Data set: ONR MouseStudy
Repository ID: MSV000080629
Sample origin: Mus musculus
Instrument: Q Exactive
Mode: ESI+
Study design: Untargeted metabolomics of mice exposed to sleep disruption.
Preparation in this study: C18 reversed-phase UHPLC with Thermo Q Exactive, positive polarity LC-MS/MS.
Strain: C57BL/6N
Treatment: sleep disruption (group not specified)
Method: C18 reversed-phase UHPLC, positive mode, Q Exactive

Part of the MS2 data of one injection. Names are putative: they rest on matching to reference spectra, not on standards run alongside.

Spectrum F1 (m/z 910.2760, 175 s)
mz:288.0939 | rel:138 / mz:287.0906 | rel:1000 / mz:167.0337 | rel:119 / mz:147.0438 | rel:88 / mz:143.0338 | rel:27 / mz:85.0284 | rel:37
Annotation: C44H48NO20+; most likely C22H22O10 as [2M+NH4]+. No structure assigned. This ion alone may not settle the call. (p = 0.91).
Annotated peaks: 167.0337 C8H7O4+; 287.0906 C16H15O5+

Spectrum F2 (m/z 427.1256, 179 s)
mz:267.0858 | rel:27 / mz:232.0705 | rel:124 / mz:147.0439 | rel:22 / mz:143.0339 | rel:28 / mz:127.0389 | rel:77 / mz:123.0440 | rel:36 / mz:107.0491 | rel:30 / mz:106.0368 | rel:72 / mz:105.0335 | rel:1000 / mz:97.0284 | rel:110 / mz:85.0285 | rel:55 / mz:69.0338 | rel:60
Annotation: Ion formula C19H23O11+; adduct and structure open. (p = 0.93).
Annotated peaks: 69.0338 C4H5O+; 85.0285 C4H5O2+; 97.0284 C5H5O2+; 105.0335 C7H5O+; 127.0389 C6H7O3+

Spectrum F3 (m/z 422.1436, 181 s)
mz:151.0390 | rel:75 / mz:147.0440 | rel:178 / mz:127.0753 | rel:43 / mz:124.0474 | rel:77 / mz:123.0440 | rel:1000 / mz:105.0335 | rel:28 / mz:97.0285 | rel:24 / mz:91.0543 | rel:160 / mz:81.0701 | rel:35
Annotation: Unknown.

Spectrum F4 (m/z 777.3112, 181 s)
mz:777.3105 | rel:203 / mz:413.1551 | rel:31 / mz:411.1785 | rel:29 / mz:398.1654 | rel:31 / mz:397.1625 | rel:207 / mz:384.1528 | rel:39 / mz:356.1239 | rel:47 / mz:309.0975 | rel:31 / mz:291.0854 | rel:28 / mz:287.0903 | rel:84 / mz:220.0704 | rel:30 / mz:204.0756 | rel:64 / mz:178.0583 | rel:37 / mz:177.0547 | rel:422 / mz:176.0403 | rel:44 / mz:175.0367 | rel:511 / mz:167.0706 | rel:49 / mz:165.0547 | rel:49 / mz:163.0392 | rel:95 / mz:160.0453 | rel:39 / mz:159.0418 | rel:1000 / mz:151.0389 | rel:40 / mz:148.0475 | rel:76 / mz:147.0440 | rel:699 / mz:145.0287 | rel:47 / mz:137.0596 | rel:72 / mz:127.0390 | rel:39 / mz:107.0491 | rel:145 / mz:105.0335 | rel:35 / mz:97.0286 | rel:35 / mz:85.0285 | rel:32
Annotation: Unknown.

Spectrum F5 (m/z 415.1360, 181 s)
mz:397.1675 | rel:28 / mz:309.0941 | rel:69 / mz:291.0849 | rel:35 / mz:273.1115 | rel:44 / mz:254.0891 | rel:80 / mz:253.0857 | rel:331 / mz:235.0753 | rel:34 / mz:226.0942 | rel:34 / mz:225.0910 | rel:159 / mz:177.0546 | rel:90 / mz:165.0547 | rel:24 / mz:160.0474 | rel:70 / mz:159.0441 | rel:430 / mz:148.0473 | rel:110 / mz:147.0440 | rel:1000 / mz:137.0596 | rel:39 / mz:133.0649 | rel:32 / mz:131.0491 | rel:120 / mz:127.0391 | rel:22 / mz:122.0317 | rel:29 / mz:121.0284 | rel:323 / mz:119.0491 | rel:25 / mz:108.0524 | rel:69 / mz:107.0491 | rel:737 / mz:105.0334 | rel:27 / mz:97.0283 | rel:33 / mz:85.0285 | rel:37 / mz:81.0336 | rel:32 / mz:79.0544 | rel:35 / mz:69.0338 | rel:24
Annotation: Ion formula C22H23O8+; adduct and structure open. (p = 0.98).
Annotated peaks: 107.0491 C7H7O+; 121.0284 C7H5O2+; 131.0491 C9H7O+; 159.0441 C10H7O2+; 177.0546 C10H9O3+; 225.0910 C15H13O2+; 253.0857 C16H13O3+; 273.1115 C16H17O4+

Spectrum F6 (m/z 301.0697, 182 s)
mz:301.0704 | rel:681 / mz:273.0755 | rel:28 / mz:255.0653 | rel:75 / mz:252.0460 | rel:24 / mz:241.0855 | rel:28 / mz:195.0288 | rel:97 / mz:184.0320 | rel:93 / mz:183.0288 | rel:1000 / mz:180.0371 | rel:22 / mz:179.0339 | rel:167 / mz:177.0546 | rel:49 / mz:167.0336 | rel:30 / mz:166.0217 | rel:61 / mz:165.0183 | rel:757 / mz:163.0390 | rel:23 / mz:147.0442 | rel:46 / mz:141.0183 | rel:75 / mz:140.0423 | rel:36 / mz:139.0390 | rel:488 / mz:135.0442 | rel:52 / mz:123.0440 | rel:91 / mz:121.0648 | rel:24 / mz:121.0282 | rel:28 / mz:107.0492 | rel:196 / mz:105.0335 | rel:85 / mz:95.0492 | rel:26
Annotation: Ion formula C16H13O6+; adduct and structure open. (p = 1.00).
Annotated peaks: 105.0335 C7H5O+; 107.0492 C7H7O+; 123.0440 C7H7O2+; 135.0442 C8H7O2+; 139.0390 C7H7O3+; 141.0183 C6H5O4+; 165.0183 C8H5O4+; 177.0546 C10H9O3+; 179.0339 C9H7O4+; 183.0288 C8H7O5+; 195.0288 C9H7O5+; 255.0653 C15H11O4+ (CH2O2 lost); 301.0704 C16H13O6+ precursor

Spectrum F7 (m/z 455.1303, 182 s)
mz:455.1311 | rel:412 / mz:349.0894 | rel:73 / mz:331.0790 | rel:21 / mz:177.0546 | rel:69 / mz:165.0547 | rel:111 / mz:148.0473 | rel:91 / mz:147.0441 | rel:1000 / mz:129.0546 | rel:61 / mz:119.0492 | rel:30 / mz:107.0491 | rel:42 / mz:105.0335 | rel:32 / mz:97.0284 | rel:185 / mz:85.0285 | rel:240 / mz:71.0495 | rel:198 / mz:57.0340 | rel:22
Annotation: C22H24NaO9+; most likely C22H24O9 as [M+Na]+. No structure assigned. (p = 0.95).
Annotated peaks: 71.0495 C4H7O+; 85.0285 C4H5O2+; 97.0284 C5H5O2+; 107.0491 C7H7O+; 129.0546 C6H9O3+; 165.0547 C9H9O3+; 177.0546 C10H9O3+; 349.0894 C15H18NaO8+; 455.1311 C22H24NaO9+ precursor

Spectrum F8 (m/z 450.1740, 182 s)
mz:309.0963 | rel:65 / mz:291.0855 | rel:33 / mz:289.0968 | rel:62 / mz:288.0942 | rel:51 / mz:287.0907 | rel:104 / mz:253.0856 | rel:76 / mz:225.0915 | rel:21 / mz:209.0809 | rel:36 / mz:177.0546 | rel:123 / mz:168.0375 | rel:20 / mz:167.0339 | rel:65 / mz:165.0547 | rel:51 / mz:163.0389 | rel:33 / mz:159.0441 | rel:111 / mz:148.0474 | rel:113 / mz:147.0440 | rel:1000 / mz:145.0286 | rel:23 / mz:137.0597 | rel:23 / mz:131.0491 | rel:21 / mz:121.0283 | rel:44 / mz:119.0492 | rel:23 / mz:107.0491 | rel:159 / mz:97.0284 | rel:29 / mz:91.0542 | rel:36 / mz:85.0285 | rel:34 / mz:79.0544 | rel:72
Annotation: C22H28NO9+; most likely C22H24O9 as [M+NH4]+. No structure assigned. Likely class: Cinnamic acids and derivatives. (p = 0.97).
Annotated peaks: 79.0544 C6H7+; 107.0491 C7H7O+; 121.0283 C7H5O2+; 159.0441 C10H7O2+; 165.0547 C9H9O3+; 167.0339 C8H7O4+; 177.0546 C10H9O3+; 253.0856 C16H13O3+; 287.0907 C16H15O5+; 309.0963 C15H17O7+

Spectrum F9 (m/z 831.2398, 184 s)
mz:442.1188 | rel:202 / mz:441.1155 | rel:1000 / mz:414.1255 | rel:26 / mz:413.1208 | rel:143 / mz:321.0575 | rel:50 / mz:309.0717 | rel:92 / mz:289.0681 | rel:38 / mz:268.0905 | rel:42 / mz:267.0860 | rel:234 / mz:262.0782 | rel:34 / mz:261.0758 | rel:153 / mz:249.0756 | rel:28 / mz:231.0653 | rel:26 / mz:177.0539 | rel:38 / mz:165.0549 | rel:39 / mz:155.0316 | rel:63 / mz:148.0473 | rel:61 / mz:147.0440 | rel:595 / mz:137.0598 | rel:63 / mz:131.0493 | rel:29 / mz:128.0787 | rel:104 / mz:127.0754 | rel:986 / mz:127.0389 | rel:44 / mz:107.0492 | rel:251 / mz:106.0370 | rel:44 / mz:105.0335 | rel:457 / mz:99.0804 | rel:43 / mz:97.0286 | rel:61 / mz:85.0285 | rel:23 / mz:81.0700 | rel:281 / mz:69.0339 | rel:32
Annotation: No confident match or formula.

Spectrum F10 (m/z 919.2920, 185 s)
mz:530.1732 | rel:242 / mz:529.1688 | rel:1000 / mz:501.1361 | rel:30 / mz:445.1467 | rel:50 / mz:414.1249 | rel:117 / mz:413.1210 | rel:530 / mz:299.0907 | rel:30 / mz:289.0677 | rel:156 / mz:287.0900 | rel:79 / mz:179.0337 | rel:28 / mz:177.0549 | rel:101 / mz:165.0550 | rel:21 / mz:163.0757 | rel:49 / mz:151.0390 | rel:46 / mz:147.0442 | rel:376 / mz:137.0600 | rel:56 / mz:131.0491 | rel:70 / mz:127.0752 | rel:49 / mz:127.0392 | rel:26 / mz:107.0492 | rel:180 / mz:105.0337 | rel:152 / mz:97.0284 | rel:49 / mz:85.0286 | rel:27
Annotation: Unknown.

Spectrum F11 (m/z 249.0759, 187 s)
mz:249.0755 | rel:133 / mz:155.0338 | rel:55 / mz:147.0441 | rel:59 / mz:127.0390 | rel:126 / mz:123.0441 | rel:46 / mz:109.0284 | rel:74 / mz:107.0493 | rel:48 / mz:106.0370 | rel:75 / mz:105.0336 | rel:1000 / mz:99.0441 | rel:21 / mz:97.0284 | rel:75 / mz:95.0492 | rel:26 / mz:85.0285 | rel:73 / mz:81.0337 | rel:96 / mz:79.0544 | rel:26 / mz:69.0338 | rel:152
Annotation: Ion formula C13H13O5+; adduct and structure open. (p = 1.00).
Chance of each structure: O=C(OC1C2OCC(O2)C2OC21)c1ccccc1 as [M+H]+ 12%; O=C(OC1COC2C(=O)COC12)c1ccccc1 as [M+H]+ 12%; O=C(OC1C(O)C2COC(O2)C1O)c1ccccc1 as [M+H-H2O]+ 5%; O=C(OC1C2COC(O2)C2OC12)c1ccccc1 as [M+H]+ (in silico) 3%; something else 68%
Annotated peaks: 69.0338 C4H5O+; 81.0337 C5H5O+; 85.0285 C4H5O2+; 97.0284 C5H5O2+; 105.0336 C7H5O+; 107.0493 C7H7O+; 109.0284 C6H5O2+; 123.0441 C7H7O2+; 127.0390 C6H7O3+; 155.0338 C7H7O4+ (C6H6O lost); 249.0755 C13H13O5+ precursor

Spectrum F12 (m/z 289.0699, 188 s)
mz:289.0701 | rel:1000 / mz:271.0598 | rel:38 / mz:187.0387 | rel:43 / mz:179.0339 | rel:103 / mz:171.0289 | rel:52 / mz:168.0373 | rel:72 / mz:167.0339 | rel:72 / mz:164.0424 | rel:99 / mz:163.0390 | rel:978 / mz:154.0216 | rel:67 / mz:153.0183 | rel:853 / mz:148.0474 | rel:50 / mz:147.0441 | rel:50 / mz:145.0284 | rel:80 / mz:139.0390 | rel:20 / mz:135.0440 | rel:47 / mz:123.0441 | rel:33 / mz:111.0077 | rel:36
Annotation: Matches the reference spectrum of Eriodictyol. Formula C15H12O6, ion [M+H]+, structure O=C1CC(c2ccc(O)c(O)c2)Oc2cc(O)cc(O)c21. The spectrum does not separate it from 3-(3,4-Dihydroxyphenyl)-1-(2,4,6-trihydroxyphenyl)prop-2-en-1-one (O=C(C=Cc1ccc(O)c(O)c1)c1c(O)cc(O)cc1O). Class: Phenylpropanoids and polyketides / Flavonoids. Possibly an in-source product of F10.
Annotated peaks: 111.0077 C5H3O3+; 123.0441 C7H7O2+; 135.0440 C8H7O2+; 139.0390 C7H7O3+; 145.0284 C9H5O2+; 153.0183 C7H5O4+; 163.0390 C9H7O3+; 171.0289 C7H7O5+; 179.0339 C9H7O4+; 187.0387 C11H7O3+; 271.0598 C15H11O5+ (H2O lost); 289.0701 C15H13O6+ precursor

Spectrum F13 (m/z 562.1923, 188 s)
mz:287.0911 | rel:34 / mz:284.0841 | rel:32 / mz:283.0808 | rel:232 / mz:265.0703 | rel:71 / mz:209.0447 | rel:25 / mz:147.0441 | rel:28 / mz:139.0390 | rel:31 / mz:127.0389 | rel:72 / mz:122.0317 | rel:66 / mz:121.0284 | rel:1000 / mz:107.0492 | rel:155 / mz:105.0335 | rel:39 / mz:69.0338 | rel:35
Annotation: C27H32NO12+; most likely C27H28O12 as [M+NH4]+. No structure assigned. (p = 0.93).
Annotated peaks: 107.0492 C7H7O+; 121.0284 C7H5O2+; 127.0389 C6H7O3+; 265.0703 C13H13O6+; 283.0808 C13H15O7+

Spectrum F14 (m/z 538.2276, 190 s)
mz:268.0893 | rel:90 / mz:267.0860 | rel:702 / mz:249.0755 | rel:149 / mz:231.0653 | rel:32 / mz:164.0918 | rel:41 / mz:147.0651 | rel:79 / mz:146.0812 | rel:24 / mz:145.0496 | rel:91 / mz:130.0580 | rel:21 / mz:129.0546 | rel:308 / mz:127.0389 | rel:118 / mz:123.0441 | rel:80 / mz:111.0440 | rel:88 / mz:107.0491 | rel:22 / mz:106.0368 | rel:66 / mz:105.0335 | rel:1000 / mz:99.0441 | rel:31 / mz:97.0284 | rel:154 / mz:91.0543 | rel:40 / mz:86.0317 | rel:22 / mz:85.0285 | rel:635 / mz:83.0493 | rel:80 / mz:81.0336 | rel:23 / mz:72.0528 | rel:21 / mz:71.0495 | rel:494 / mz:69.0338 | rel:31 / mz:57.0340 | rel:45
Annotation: C26H36NO11+; most likely C26H32O11 as [M+NH4]+. No structure assigned. (p = 1.00).
Annotated peaks: 57.0340 C3H5O+; 71.0495 C4H7O+; 83.0493 C5H7O+; 85.0285 C4H5O2+; 91.0543 C7H7+; 97.0284 C5H5O2+; 105.0335 C7H5O+; 111.0440 C6H7O2+; 123.0441 C7H7O2+; 127.0389 C6H7O3+; 129.0546 C6H9O3+; 145.0496 C6H9O4+; 147.0651 C6H11O4+; 164.0918 C6H14NO4+; 249.0755 C13H13O5+; 267.0860 C13H15O6+

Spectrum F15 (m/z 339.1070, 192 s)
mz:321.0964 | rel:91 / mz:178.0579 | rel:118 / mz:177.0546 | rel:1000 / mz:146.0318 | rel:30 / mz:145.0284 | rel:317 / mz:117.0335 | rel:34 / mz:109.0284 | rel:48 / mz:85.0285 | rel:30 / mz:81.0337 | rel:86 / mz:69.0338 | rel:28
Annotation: Ion formula C16H19O8+; adduct and structure open. (p = 1.00).
Annotated peaks: 81.0337 C5H5O+; 109.0284 C6H5O2+; 145.0284 C9H5O2+; 177.0546 C10H9O3+; 321.0964 C16H17O7+ (H2O lost)

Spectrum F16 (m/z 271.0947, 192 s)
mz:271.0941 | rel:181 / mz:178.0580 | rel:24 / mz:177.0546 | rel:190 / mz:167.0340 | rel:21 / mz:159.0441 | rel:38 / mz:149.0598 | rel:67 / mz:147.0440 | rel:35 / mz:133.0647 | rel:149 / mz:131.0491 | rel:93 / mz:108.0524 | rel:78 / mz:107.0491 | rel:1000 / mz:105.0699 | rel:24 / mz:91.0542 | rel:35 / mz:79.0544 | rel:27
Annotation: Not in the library, but it fragments like 3-[2-(phenylmethoxy)phenyl]prop-2-enoic acid (O=C(O)C=Cc1ccccc1OCc1ccccc1) offset by +15.9949 = +O. So [M+H]+ of C16H14O4. Probably an extra oxygen (hydroxylated or oxidized form); the site is not known. Treat the relationship as a lead only.
Annotated peaks: 91.0542 C7H7+; 107.0491 C7H7O+; 131.0491 C9H7O+; 133.0647 C9H9O+; 149.0598 C9H9O2+; 159.0441 C10H7O2+; 177.0546 C10H9O3+ (C6H6O lost); 271.0941 C16H15O4+ precursor

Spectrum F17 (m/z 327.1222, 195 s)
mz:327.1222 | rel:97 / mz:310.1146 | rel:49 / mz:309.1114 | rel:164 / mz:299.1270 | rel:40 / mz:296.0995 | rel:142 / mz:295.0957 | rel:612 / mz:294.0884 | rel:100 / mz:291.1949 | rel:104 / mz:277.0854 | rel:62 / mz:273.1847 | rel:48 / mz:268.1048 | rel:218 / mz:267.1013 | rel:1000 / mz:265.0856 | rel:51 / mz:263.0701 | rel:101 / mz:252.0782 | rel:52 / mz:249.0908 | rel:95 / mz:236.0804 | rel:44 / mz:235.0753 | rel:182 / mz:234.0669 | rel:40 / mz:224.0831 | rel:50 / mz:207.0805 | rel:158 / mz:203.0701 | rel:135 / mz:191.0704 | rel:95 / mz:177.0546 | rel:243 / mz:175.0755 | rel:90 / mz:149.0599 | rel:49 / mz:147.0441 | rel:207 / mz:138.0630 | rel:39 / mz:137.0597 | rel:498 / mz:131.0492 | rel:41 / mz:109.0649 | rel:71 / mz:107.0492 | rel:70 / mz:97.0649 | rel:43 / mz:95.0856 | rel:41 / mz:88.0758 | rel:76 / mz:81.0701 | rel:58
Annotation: Tentative composition C19H19O5+. (p = 0.90).
Annotated peaks: 81.0701 C6H9+; 95.0856 C7H11+; 97.0649 C6H9O+; 107.0492 C7H7O+; 109.0649 C7H9O+; 131.0492 C9H7O+; 137.0597 C8H9O2+; 149.0599 C9H9O2+; 175.0755 C11H11O2+; 177.0546 C10H9O3+; 191.0704 C11H11O3+; 203.0701 C12H11O3+; 207.0805 C15H11O+; 235.0753 C16H11O2+ (C3H8O3 lost); 249.0908 C17H13O2+ (C2H6O3 lost); 263.0701 C17H11O3+ (C2H8O2 lost); 265.0856 C17H13O3+ (C2H6O2 lost); 267.1013 C17H15O3+ (C2H4O2 lost); 277.0854 C18H13O3+ (CH6O2 lost); 294.0884 C18H14O4+•; 295.0957 C18H15O4+ (CH4O lost); 299.1270 C18H19O4+ (CO lost); 309.1114 C19H17O4+ (H2O lost); 327.1222 C19H19O5+ precursor

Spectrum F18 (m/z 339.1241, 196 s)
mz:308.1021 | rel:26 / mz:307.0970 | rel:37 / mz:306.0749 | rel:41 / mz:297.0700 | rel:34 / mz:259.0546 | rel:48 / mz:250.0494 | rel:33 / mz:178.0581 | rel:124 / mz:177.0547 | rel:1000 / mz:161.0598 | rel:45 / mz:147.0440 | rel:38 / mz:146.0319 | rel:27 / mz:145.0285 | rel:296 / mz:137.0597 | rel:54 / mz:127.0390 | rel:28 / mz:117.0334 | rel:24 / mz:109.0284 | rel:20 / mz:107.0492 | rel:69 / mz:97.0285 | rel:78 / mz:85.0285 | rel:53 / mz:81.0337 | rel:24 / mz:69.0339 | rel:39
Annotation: Ion formula C20H19O5+; adduct and structure open. (p = 0.96).
Annotated peaks: 85.0285 C4H5O2+; 97.0285 C5H5O2+; 107.0492 C7H7O+; 137.0597 C8H9O2+; 145.0285 C9H5O2+; 161.0598 C10H9O2+; 177.0547 C10H9O3+
